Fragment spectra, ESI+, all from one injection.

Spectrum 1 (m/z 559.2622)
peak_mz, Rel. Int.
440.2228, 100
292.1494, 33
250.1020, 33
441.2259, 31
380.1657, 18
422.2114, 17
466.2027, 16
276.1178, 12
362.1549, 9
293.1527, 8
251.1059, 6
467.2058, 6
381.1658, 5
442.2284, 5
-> Likely formula C33H35FN2O5 ([M+H]+, ion C33H36FN2O5+). Class: Pyrroles. Observed at 5.9 min.
Fragment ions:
381.1658: C23H25O5+ (C10H11FN2 lost)
362.1549: C23H21FNO2+ (C10H15NO3 lost)
292.1494: C20H19FN+
276.1178: C19H15FN+
250.1020: C17H13FN+

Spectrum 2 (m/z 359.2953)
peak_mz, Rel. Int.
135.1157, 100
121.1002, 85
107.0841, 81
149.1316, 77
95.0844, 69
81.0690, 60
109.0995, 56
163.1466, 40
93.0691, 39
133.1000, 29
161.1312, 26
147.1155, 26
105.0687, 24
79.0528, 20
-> Ion formula C24H39O2+; adduct and structure open. Observed at 6.9 min.
Fragment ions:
163.1466: C12H19+ (C12H20O2 lost)
161.1312: C12H17+ (C12H22O2 lost)
149.1316: C11H17+
147.1155: C11H15+
135.1157: C10H15+
133.1000: C10H13+
121.1002: C9H13+
109.0995: C8H13+
107.0841: C8H11+
105.0687: C8H9+
95.0844: C7H11+
93.0691: C7H9+
81.0690: C6H9+
79.0528: C6H7+

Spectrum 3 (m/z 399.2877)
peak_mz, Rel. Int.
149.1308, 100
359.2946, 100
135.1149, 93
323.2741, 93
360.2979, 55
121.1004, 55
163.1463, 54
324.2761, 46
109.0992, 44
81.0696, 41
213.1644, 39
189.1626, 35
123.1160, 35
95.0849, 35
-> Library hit: Lithocholic acid; C24H40O3; [M+Na]+; CC(CCC(=O)O)C1CCC2C3CCC4CC(O)CCC4(C)C3CCC12C. Observed at 7.0 min.
Fragment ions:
189.1626: C14H21+
163.1463: C12H19+
149.1308: C11H17+
135.1149: C10H15+
123.1160: C9H15+
121.1004: C9H13+
109.0992: C8H13+
95.0849: C7H11+

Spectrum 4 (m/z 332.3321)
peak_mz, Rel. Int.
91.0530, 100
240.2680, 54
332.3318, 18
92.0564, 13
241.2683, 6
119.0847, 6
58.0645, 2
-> Benzyl-dimethyl-tetradecylammonium, CCCCCCCCCCCCCC[N+](C)(C)Cc1ccccc1 or a close isomer (C23H42N, [M]+). Class: Benzene and substituted derivatives. Observed at 7.0 min.
Fragment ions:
332.3318: precursor
240.2680: C16H34N+ (C7H8 lost)
119.0847: C9H11+
91.0530: C7H7+
Possible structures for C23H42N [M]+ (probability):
Benzyl-dimethyl-tetradecylammonium, CCCCCCCCCCCCCC[N+](C)(C)Cc1ccccc1 (0.96)
something else (0.04)

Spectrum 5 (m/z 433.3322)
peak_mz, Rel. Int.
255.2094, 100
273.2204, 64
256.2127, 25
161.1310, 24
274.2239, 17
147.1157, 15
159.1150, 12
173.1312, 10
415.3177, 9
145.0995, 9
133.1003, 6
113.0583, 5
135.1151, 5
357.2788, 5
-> Ion formula C27H45O4+; adduct and structure open. Observed at 7.1 min.
Fragment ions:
415.3177: C27H43O3+ (H2O lost)
273.2204: C19H29O+ (C8H16O3 lost)
255.2094: C19H27+ (C8H18O4 lost)
173.1312: C13H17+
161.1310: C12H17+
159.1150: C12H15+
147.1157: C11H15+
145.0995: C11H13+
135.1151: C10H15+
133.1003: C10H13+
113.0583: C6H9O2+

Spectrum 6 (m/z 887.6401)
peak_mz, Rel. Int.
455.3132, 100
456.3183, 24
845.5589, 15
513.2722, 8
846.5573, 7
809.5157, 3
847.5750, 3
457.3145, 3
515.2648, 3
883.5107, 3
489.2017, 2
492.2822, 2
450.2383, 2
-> Likely formula C27H44O4 ([2M+Na]+, ion C54H88NaO8+). This ion alone may not settle the call. Observed at 7.1 min.

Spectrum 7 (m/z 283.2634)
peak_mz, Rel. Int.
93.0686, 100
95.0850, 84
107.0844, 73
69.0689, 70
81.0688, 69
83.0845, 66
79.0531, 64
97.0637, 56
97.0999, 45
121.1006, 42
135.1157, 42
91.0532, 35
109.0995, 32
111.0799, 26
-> Ion formula C18H35O2+; adduct and structure open. Observed at 7.1 min.
Fragment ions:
135.1157: C10H15+ (C8H20O2 lost)
121.1006: C9H13+ (C9H22O2 lost)
111.0799: C7H11O+ (C11H24O lost)
109.0995: C8H13+ (C10H22O2 lost)
107.0844: C8H11+ (C10H24O2 lost)
97.0999: C7H13+ (C11H22O2 lost)
97.0637: C6H9O+ (C12H26O lost)
95.0850: C7H11+ (C11H24O2 lost)
93.0686: C7H9+ (C11H26O2 lost)
91.0532: C7H7+ (C11H28O2 lost)
83.0845: C6H11+
81.0688: C6H9+
79.0531: C6H7+
69.0689: C5H9+

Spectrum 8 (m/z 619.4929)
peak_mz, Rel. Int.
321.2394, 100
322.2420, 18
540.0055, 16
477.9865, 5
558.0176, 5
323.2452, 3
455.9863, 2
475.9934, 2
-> Ion formula C36H68NaO6+; adduct and structure open. Observed at 7.3 min.

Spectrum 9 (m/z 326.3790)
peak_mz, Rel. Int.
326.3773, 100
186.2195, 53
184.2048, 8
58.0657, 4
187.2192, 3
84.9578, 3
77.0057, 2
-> Ion formula C22H48N+; adduct and structure open. Class: Organonitrogen compounds. Observed at 7.4 min.
Fragment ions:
326.3773: precursor
186.2195: C12H28N+ (C10H20 lost)
184.2048: C12H26N+ (C10H22 lost)
58.0657: C3H8N+

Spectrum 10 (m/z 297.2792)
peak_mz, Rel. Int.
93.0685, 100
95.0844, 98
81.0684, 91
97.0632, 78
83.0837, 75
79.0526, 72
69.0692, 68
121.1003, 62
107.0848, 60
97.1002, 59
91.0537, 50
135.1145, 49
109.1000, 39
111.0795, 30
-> Ion formula C19H37O2+; adduct and structure open. Observed at 8.1 min.
Fragment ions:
135.1145: C10H15+ (C9H22O2 lost)
121.1003: C9H13+ (C10H24O2 lost)
111.0795: C7H11O+ (C12H26O lost)
109.1000: C8H13+ (C11H24O2 lost)
107.0848: C8H11+ (C11H26O2 lost)
97.1002: C7H13+
97.0632: C6H9O+
95.0844: C7H11+
93.0685: C7H9+
91.0537: C7H7+
83.0837: C6H11+
81.0684: C6H9+
79.0526: C6H7+
69.0692: C5H9+

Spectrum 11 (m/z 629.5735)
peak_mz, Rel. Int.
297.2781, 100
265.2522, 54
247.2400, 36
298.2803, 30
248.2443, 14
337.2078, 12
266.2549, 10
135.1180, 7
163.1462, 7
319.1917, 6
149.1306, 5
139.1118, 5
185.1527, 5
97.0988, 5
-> Ion formula C38H77O6+; adduct and structure open. Class: Fatty Acyls. Observed at 8.1 min.
Fragment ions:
297.2781: C19H37O2+
265.2522: C18H33O+
247.2400: C18H31+
185.1527: C11H21O2+
163.1462: C12H19+
149.1306: C11H17+
139.1118: C9H15O+

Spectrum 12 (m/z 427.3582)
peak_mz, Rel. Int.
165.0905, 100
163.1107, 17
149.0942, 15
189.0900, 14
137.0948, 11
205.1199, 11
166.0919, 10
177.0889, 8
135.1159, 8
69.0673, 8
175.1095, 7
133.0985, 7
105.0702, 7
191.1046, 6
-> Ion formula C29H47O2+; adduct and structure open. Class: Prenol lipids. Observed at 8.2 min.
Fragment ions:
205.1199: C13H17O2+
191.1046: C12H15O2+
189.0900: C12H13O2+
177.0889: C11H13O2+
175.1095: C12H15O+
165.0905: C10H13O2+
163.1107: C11H15O+
149.0942: C10H13O+
137.0948: C9H13O+
135.1159: C10H15+
105.0702: C8H9+
Possible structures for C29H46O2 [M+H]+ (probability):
CC(C)=CCCC(C)=CCCC(C)CCCC1(C)CCc2c(C)c(O)c(C)c(C)c2O1 (0.48)
something else (0.52)

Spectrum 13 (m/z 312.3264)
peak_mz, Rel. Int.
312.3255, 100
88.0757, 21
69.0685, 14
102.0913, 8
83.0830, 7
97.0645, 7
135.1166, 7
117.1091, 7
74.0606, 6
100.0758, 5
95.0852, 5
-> Likely formula C20H41NO ([M+H]+, ion C20H42NO+). Class: Fatty Acyls. Observed at 9.2 min.
Fragment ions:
312.3255: precursor
135.1166: C10H15+ (C10H27NO lost)
102.0913: C5H12NO+
100.0758: C5H10NO+
97.0645: C6H9O+
95.0852: C7H11+
88.0757: C4H10NO+
74.0606: C3H8NO+
69.0685: C5H9+
Possible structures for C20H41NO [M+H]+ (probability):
Icosanamide, CCCCCCCCCCCCCCCCCCCC(N)=O (0.45)
3,7,11,15-tetramethylhexadecanamide, CC(C)CCCC(C)CCCC(C)CCCC(C)CC(N)=O (0.06)
something else (0.49)

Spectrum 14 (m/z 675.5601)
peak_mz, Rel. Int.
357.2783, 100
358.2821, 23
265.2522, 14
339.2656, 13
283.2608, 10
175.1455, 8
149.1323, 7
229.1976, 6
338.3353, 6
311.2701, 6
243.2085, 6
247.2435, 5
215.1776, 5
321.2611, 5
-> Ion formula C42H75O6+; adduct and structure open. Class: Steroids and steroid derivatives. Observed at 9.8 min.
Fragment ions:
357.2783: C24H37O2+
339.2656: C24H35O+
321.2611: C17H37O5+
311.2701: C23H35+
283.2608: C18H35O2+
265.2522: C18H33O+
243.2085: C18H27+
215.1776: C16H23+
175.1455: C13H19+
149.1323: C11H17+

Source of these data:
Source: Homo sapiens
Instrument: maXis
Preparation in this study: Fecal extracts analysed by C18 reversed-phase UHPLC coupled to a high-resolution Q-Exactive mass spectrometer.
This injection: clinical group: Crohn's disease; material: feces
Title: IBD Severity Part 2 Human Samples
